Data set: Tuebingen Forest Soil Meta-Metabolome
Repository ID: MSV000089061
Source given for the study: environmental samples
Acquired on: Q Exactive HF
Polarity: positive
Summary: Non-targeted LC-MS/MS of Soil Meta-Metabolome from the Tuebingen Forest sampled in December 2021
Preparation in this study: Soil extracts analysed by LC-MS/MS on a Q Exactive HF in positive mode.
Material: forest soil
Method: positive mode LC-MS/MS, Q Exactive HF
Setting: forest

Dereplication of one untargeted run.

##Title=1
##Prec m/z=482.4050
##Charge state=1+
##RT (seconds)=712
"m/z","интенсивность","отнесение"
"57.0705","69","C4H9+"
"71.0861","52","C5H11+"
"74.0970","159",""
"81.0704","48","C6H9+"
"89.0602","1000",""
"90.0634","67",""
"95.0857","60","C7H11+"
"109.1016","44","C8H13+"
"119.0858","49","C9H11+"
"133.0860","423",""
"177.1126","102",""
"191.1780","46",""
"203.1799","63","C15H23+"
"283.1751","144","C12H27O7+ (C13H29N lost)"
END
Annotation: Ion C25H56NO7+, likely [M+NH4]+ of C25H52O7; structure open. Likely class: Organooxygen compounds.
Possible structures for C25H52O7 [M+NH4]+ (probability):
  CCCCCCCCCCCCCOCCOCCOCCOCCOCCOCCO: 21%
  CCCCCCCCCCCC(C)OCCOCCOCCOCCOCCOCCO (in silico): 12%
  CC(C)CCCCCCCCCCOCCOCCOCCOCCOCCOCCO: 3%
  something else: 64%

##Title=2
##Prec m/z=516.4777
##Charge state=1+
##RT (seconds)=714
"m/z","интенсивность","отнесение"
"74.0970","207","C4H12N+"
"81.0704","118","C6H9+"
"93.0702","171","C7H9+"
"95.0859","282","C7H11+"
"107.0858","124","C8H11+"
"109.1015","228","C8H13+"
"121.1014","219",""
"135.1168","188",""
"161.1325","141","C12H17+"
"191.1794","1000","C14H23+"
"192.1833","160",""
"217.1950","662","C16H25+"
"234.2215","650","C16H28N+"
"235.2257","117",""
END
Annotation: Ion formula probably C34H62NO2+.

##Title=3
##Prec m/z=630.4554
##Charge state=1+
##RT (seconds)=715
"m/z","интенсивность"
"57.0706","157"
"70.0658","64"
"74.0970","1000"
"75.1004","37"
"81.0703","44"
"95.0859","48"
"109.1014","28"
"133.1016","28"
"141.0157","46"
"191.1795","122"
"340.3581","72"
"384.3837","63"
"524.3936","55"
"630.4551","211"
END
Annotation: No annotation.

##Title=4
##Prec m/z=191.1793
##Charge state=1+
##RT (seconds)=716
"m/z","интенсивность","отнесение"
"55.0549","74","C4H7+ (C10H16 lost)"
"69.0705","225","C5H9+ (C9H14 lost)"
"73.0288","63",""
"81.0701","77","C6H9+ (C8H14 lost)"
"83.0861","155","C6H11+ (C8H12 lost)"
"93.0703","211","C7H9+ (C7H14 lost)"
"95.0859","458","C7H11+ (C7H12 lost)"
"107.0858","287","C8H11+ (C6H12 lost)"
"109.1014","468","C8H13+ (C6H10 lost)"
"121.1012","474",""
"135.1168","681",""
"136.1205","88",""
"149.1323","325","C11H17+ (C3H6 lost)"
"191.1794","1000","C14H23+ precursor"
END
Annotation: Composition C14H23+; not identified further. May be an in-source fragment.

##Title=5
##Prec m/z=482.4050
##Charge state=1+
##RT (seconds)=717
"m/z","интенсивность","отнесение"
"57.0706","71","C4H9+"
"69.0704","45","C5H9+"
"71.0862","40",""
"74.0970","212",""
"89.0602","1000",""
"90.0635","62",""
"95.0858","65","C7H11+"
"109.1015","50","C8H13+"
"119.0858","51","C9H11+"
"133.0858","470",""
"134.0893","41",""
"177.1116","120",""
"203.1789","70","C15H23+"
"283.1745","131",""
END
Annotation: Composition C25H56NO7+; not identified further. Likely class: Organooxygen compounds.

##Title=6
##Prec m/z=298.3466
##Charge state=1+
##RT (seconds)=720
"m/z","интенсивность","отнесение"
"57.0706","36","C4H9+"
"71.0860","21","C5H11+"
"74.0970","159","C4H12N+"
"85.1014","13","C6H13+"
"109.1016","19",""
"123.1167","13",""
"133.1014","23",""
"145.1009","13",""
"155.0853","16",""
"159.1167","18",""
"211.1477","22",""
"253.1948","44",""
"255.2096","14",""
"298.3466","1000","C20H44N+ precursor"
END
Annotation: Composition C20H44N+; not identified further. Likely class: Organonitrogen compounds.

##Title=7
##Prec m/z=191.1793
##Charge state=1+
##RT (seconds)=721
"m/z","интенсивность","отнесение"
"55.0549","62","C4H7+ (C10H16 lost)"
"69.0705","260","C5H9+ (C9H14 lost)"
"81.0704","100","C6H9+ (C8H14 lost)"
"83.0860","138","C6H11+ (C8H12 lost)"
"93.0701","199","C7H9+ (C7H14 lost)"
"95.0859","594","C7H11+ (C7H12 lost)"
"107.0858","376","C8H11+ (C6H12 lost)"
"109.1015","547","C8H13+ (C6H10 lost)"
"121.1014","468",""
"135.1168","763",""
"136.1203","96",""
"149.1324","371","C11H17+ (C3H6 lost)"
"152.1435","69",""
"191.1794","1000","C14H23+ precursor"
END
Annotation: Composition C14H23+; not identified further. May be an in-source fragment.

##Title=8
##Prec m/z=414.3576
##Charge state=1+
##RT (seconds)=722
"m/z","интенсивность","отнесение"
"55.0549","102","C4H7+"
"57.0706","203","C4H9+"
"69.0704","278","C5H9+"
"71.0861","118","C5H11+"
"73.0474","203",""
"74.0969","233","C4H12N+"
"83.0859","202","C6H11+"
"91.0578","201",""
"97.1015","219","C7H13+"
"102.0552","174","C4H8NO2+"
"104.0709","1000","C4H10NO2+"
"109.1014","89","C8H13+"
"111.1171","140","C8H15+"
"344.9752","139",""
END
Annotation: Composition C24H48NO4+; not identified further. Likely class: Carboxylic acids and derivatives.

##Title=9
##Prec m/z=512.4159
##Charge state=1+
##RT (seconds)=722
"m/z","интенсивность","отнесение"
"57.0704","105","C4H9+"
"69.0703","48","C5H9+"
"71.0860","39",""
"74.0971","275",""
"89.0602","1000","C4H9O2+"
"90.9770","64",""
"95.0858","44","C7H11+"
"133.0860","534",""
"134.0885","41",""
"177.1118","110","C8H17O4+"
"191.1789","77","C14H23+"
"256.2630","86","C16H34NO+"
"283.2609","57",""
"327.2000","50",""
END
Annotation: Composition C26H58NO8+; not identified further. Likely class: Organooxygen compounds.

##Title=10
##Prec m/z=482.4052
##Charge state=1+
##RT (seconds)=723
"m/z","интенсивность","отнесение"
"57.0704","65","C4H9+"
"69.0703","51","C5H9+"
"71.0860","39",""
"74.0971","151",""
"81.0703","55","C6H9+"
"89.0602","1000",""
"95.0857","56","C7H11+"
"119.0857","94","C9H11+"
"121.1010","39",""
"133.0860","482",""
"177.1119","119",""
"203.1791","70","C15H23+"
"283.1737","112",""
"303.3406","44",""
END
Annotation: Ion C25H56NO7+, likely [M+NH4]+ of C25H52O7; structure open. Likely class: Organooxygen compounds.
Possible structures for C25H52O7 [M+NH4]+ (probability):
  CCCCCCCCCCCCCOCCOCCOCCOCCOCCOCCO: 21%
  CCCCCCCCCCCC(C)OCCOCCOCCOCCOCCOCCO (in silico): 12%
  CC(C)CCCCCCCCCCOCCOCCOCCOCCOCCOCCO: 3%
  something else: 64%

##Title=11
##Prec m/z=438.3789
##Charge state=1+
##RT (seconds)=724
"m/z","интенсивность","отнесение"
"57.0706","88","C4H9+"
"69.0703","59","C5H9+"
"74.0970","370",""
"81.0703","76","C6H9+"
"89.0602","1000",""
"90.0638","55",""
"95.0857","83","C7H11+"
"97.1015","62","C7H13+"
"129.9872","130",""
"133.0860","510",""
"177.1115","84",""
"191.1790","65","C14H23+"
"239.1488","188","C10H23O6+ (C13H29N lost)"
"303.3470","68",""
END
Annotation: Composition C23H52NO6+; not identified further. Likely class: Organooxygen compounds.

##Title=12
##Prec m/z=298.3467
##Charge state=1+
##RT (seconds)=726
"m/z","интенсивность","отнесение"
"57.0705","34","C4H9+"
"71.0861","19","C5H11+"
"74.0970","153","C4H12N+"
"95.0857","10",""
"109.1013","12",""
"133.1013","22",""
"145.1003","18",""
"155.0853","16",""
"159.1167","13",""
"173.1331","14",""
"197.1318","14",""
"211.1482","24",""
"253.1953","56",""
"298.3466","1000","C20H44N+ precursor"
END
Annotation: Composition C20H44N+; not identified further. Likely class: Organonitrogen compounds.

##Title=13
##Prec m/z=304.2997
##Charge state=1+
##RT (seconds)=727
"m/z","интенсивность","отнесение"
"57.0706","92","C4H9+"
"58.0656","27","C3H8N+"
"62.9823","39",""
"71.0860","37","C5H11+"
"80.0500","520","C5H6N+"
"81.0531","25",""
"85.1017","20",""
"91.0545","83","C7H7+"
"95.0855","29","C7H11+"
"129.9875","72",""
"191.1795","64","C14H23+ (C7H15N lost)"
"212.2368","31","C14H30N+ (C7H8 lost)"
"285.0096","19",""
"304.2995","1000","C21H38N+ precursor"
END
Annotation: [M]+ of C21H38N: Cetylpyridinium, CCCCCCCCCCCCCCCC[n+]1ccccc1, or an isomer much like it. Likely class: Pyridines and derivatives.
Possible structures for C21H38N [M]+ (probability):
  Cetylpyridinium, CCCCCCCCCCCCCCCC[n+]1ccccc1: 91%
  something else: 9%

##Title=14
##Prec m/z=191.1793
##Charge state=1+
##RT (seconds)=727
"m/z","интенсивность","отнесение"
"69.0706","253","C5H9+ (C9H14 lost)"
"73.0289","93",""
"81.0702","91","C6H9+ (C8H14 lost)"
"83.0859","149","C6H11+ (C8H12 lost)"
"93.0704","244","C7H9+ (C7H14 lost)"
"95.0859","417","C7H11+ (C7H12 lost)"
"107.0858","308","C8H11+ (C6H12 lost)"
"109.1016","503","C8H13+ (C6H10 lost)"
"121.1014","472",""
"123.1169","79",""
"135.1169","735",""
"149.1324","348","C11H17+ (C3H6 lost)"
"152.1440","78",""
"191.1794","1000","C14H23+ precursor"
END
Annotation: Composition C14H23+; not identified further. May be an in-source fragment.

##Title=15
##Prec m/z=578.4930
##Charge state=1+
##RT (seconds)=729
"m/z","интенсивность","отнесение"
"74.0969","473",""
"95.0859","284","C7H11+"
"107.0858","134","C8H11+"
"109.1015","229","C8H13+"
"121.1013","181",""
"123.1167","138",""
"133.1012","207",""
"135.1168","208",""
"147.1167","190",""
"149.1326","137","C11H17+"
"163.1481","124","C12H19+"
"187.1483","239","C14H19+"
"191.1793","1000","C14H23+"
"192.1829","125",""
END
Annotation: Ion formula probably C39H64NO2+.

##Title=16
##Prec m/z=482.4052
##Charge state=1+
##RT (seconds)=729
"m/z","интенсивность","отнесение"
"57.0703","68","C4H9+"
"71.0860","51","C5H11+"
"74.0970","195",""
"81.0703","37",""
"89.0602","1000",""
"95.0858","43","C7H11+"
"109.1010","47","C8H13+"
"119.0853","66","C9H11+"
"133.0860","481",""
"134.0890","44",""
"177.1128","94",""
"203.1788","85","C15H23+"
"217.7527","87",""
"283.1749","158","C12H27O7+ (C13H29N lost)"
END
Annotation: Ion C25H56NO7+, likely [M+NH4]+ of C25H52O7; structure open. Likely class: Organooxygen compounds.
Possible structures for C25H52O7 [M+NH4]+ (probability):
  CCCCCCCCCCCCCOCCOCCOCCOCCOCCOCCO: 21%
  CCCCCCCCCCCC(C)OCCOCCOCCOCCOCCOCCO (in silico): 12%
  CC(C)CCCCCCCCCCOCCOCCOCCOCCOCCOCCO: 3%
  something else: 64%

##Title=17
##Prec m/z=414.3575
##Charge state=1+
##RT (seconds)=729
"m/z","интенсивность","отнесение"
"55.0549","121","C4H7+"
"57.0706","233","C4H9+"
"69.0705","297","C5H9+"
"71.0861","110","C5H11+"
"73.0474","162",""
"74.0970","205","C4H12N+"
"83.0861","316","C6H11+"
"91.0578","169",""
"97.1016","274","C7H13+"
"102.0554","103","C4H8NO2+"
"104.0709","1000","C4H10NO2+"
"109.1014","110","C8H13+"
"111.1170","94","C8H15+"
"344.9775","104",""
END
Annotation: Composition C24H48NO4+; not identified further. Likely class: Carboxylic acids and derivatives.

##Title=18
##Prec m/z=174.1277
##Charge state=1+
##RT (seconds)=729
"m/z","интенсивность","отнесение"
"57.0340","35",""
"73.0289","47",""
"102.0915","30",""
"104.0708","42",""
"106.0652","23","C7H8N+ (C5H8 lost)"
"118.0654","70","C8H8N+ (C4H8 lost)"
"128.0710","23",""
"132.0809","211","C9H10N+ (C3H6 lost)"
"144.0808","35","C10H10N+ (C2H6 lost)"
"145.0885","49",""
"148.0968","42",""
"158.0962","27","C11H12N+ (CH4 lost)"
"159.1039","56","C11H13N+•"
"174.1277","1000","C12H16N+ precursor"
END
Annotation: Ion C12H16N+, likely [M+H]+ of C12H15N; structure open.
Possible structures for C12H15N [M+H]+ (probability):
  2,2,4-Trimethyl-1,2-dihydroquinoline, CC1=CC(C)(C)Nc2ccccc21: 22%
  8b-methyl-2,3,3a,4-tetrahydro-1H-cyclopenta[b]indole, CC12CCCC1Nc1ccccc12: 5%
  2,3,3a,4,5,6-hexahydro-1H-benzo[de]quinoline, c1cc2c3c(c1)NCCC3CCC2: 5%
  something else: 68%

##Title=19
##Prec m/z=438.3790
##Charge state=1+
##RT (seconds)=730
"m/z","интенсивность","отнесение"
"57.0704","136","C4H9+"
"69.0702","90","C5H9+"
"74.0970","370",""
"81.0700","63","C6H9+"
"83.0858","72","C6H11+"
"89.0602","1000",""
"95.0856","125","C7H11+"
"109.1011","68","C8H13+"
"121.1007","56",""
"123.1167","60",""
"129.9874","136",""
"133.0860","471",""
"177.1119","69",""
"239.1490","209","C10H23O6+ (C13H29N lost)"
END
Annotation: Composition C23H52NO6+; not identified further. Likely class: Organooxygen compounds.

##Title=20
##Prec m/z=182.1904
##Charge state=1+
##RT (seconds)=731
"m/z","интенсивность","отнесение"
"55.0548","68","C4H7+ (C8H17N lost)"
"63.0798","22",""
"83.0860","212","C6H11+ (C6H13N lost)"
"100.1125","262","C6H14N+ (C6H10 lost)"
"101.1080","24",""
"114.9556","47",""
"115.9638","22",""
"116.9718","61",""
"117.9798","73",""
"128.1434","110","C8H18N+ (C4H6 lost)"
"132.9671","32",""
"143.0849","31",""
"155.0855","27",""
"182.1904","1000","C12H24N+ precursor"
END
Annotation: Composition C12H24N+; not identified further. Likely class: Organonitrogen compounds.
